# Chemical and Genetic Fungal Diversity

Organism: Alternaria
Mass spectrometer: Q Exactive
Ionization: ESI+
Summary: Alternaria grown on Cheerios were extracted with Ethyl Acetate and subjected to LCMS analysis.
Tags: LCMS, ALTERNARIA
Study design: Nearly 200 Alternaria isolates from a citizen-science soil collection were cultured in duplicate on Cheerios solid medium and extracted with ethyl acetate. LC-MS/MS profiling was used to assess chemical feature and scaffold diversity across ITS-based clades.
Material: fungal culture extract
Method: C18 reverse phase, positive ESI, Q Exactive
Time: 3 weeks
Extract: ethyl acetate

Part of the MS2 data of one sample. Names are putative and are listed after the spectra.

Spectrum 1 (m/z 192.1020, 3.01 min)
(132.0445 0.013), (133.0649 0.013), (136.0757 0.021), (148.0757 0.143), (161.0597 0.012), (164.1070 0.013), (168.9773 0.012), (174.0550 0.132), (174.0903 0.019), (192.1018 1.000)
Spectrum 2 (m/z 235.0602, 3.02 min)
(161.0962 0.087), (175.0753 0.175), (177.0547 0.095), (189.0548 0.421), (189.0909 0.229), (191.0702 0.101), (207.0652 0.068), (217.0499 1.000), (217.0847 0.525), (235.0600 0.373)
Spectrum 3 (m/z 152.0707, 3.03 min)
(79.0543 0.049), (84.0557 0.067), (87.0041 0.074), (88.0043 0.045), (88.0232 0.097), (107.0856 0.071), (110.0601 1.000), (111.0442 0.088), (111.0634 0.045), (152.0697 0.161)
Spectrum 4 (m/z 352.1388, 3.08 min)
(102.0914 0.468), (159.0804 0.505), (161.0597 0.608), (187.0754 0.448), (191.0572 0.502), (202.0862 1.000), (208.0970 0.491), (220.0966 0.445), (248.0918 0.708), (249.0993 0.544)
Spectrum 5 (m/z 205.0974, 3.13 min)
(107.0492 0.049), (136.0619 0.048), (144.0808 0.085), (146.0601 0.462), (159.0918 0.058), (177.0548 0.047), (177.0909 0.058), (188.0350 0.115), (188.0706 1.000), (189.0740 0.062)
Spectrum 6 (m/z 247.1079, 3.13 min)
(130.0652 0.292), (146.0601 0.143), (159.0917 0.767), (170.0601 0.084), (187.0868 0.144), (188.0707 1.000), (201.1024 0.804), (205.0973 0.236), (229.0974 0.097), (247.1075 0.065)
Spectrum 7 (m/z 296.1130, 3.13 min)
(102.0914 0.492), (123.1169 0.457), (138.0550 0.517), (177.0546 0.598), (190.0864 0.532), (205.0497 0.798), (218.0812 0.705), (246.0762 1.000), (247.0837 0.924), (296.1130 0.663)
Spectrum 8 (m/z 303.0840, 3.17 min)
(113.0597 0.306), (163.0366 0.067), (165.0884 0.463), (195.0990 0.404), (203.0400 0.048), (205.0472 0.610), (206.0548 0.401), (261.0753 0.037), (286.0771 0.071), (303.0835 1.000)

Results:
1 (192.1020): Composition C11H14NO2+; not identified further.
Peak formulas, by exact mass: 132.0445 = C8H6NO+ (C3H8O lost); 133.0649 = C9H9O+ (C2H5NO lost); 136.0757 = C8H10NO+ (C3H4O lost); 148.0757 = C9H10NO+ (C2H4O lost); 161.0597 = C10H9O2+ (CH5N lost); 164.1070 = C10H14NO+ (CO lost); 192.1018 = C11H14NO2+ precursor
2 (235.0602): Composition C12H11O5+; not identified further.
Peak formulas, by exact mass: 177.0547 = C10H9O3+ (C2H2O2 lost); 189.0548 = C11H9O3+ (CH2O2 lost); 191.0702 = C11H11O3+ (CO2 lost); 207.0652 = C11H11O4+ (CO lost); 217.0499 = C12H9O4+ (H2O lost); 235.0600 = C12H11O5+ precursor
3 (152.0707): C8H10NO2+; most likely C8H9NO2 as [M+H]+. No structure assigned.
Peak formulas, by exact mass: 79.0543 = C6H7+ (C2H3NO2 lost); 110.0601 = C6H8NO+ (C2H2O lost); 111.0442 = C6H7O2+ (C2H3N lost); 152.0697 = C8H10NO2+ precursor
Chance of each structure for C8H9NO2 [M+H]+: Acetaminophen, CC(=O)Nc1ccc(O)cc1 (35%); 3-Acetamidophenol, CC(=O)Nc1cccc(O)c1 (7%); other (58%)
4 (352.1388): C17H22NO7+; most likely C17H21NO7 as [M+H]+. No structure assigned.
Peak formulas, by exact mass: 102.0914 = C5H12NO+; 159.0804 = C11H11O+; 161.0597 = C10H9O2+; 187.0754 = C12H11O2+; 191.0572 = C10H9NO3+•; 202.0862 = C12H12NO2+; 208.0970 = C11H14NO3+; 220.0966 = C12H14NO3+; 248.0918 = C13H14NO4+; 249.0993 = C13H15NO4+•
5 (205.0974): C11H12N2O2, [M+H]+: Tryptophan or an isomer (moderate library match). NC(Cc1c[nH]c2ccccc12)C(=O)O The isomer O=C(O)CNCc1c[nH]c2ccccc12 fits about as well. Co-elutes with 6, which gives this ion as a fragment: possibly formed in the source.
Peak formulas, by exact mass: 144.0808 = C10H10N+ (CH3NO2 lost); 146.0601 = C9H8NO+ (C2H5NO lost); 159.0918 = C10H11N2+ (CH2O2 lost); 188.0706 = C11H10NO2+ (NH3 lost)
6 (247.1079): C13H14N2O3, seen as [M+H]+. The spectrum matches N-Acetyltryptophan, CC(O)=NC(Cc1c[nH]c2ccccc12)C(=O)O (MSI level 2).
Peak formulas, by exact mass: 130.0652 = C9H8N+ indolylmethyl (quinolinium); 146.0601 = C9H8NO+; 159.0917 = C10H11N2+ tryptophan immonium; 170.0601 = C11H8NO+ (C2H7NO2 lost); 187.0868 = C11H11N2O+ (C2H4O2 lost); 188.0707 = C11H10NO2+ (*C(Cc1c[nH]c2ccccc12)C(=O)O); 201.1024 = C12H13N2O+ (CH2O2 lost); 205.0973 = C11H13N2O2+ (C2H2O lost); 229.0974 = C13H13N2O2+ (H2O lost); 247.1075 = C13H15N2O3+ precursor
7 (296.1130): C14H18NO6+; most likely C14H17NO6 as [M+H]+. No structure assigned.
Peak formulas, by exact mass: 102.0914 = C5H12NO+; 123.1169 = C9H15+; 138.0550 = C7H8NO2+; 177.0546 = C10H9O3+; 190.0864 = C11H12NO2+; 205.0497 = C11H9O4+ (C3H9NO2 lost); 218.0812 = C12H12NO3+ (C2H6O3 lost); 246.0762 = C13H12NO4+ (CH6O2 lost); 247.0837 = C13H13NO4+•; 296.1130 = C14H18NO6+ precursor
8 (303.0840): C14H16NaO6+; most likely C14H16O6 as [M+Na]+. No structure assigned.
Peak formulas, by exact mass: 113.0597 = C6H9O2+; 163.0366 = C7H8NaO3+; 205.0472 = C9H10NaO4+ (C5H6O2 lost); 206.0548 = C9H11NaO4+•; 261.0753 = C14H13O5+ (H3NaO lost); 303.0835 = C14H16NaO6+ precursor
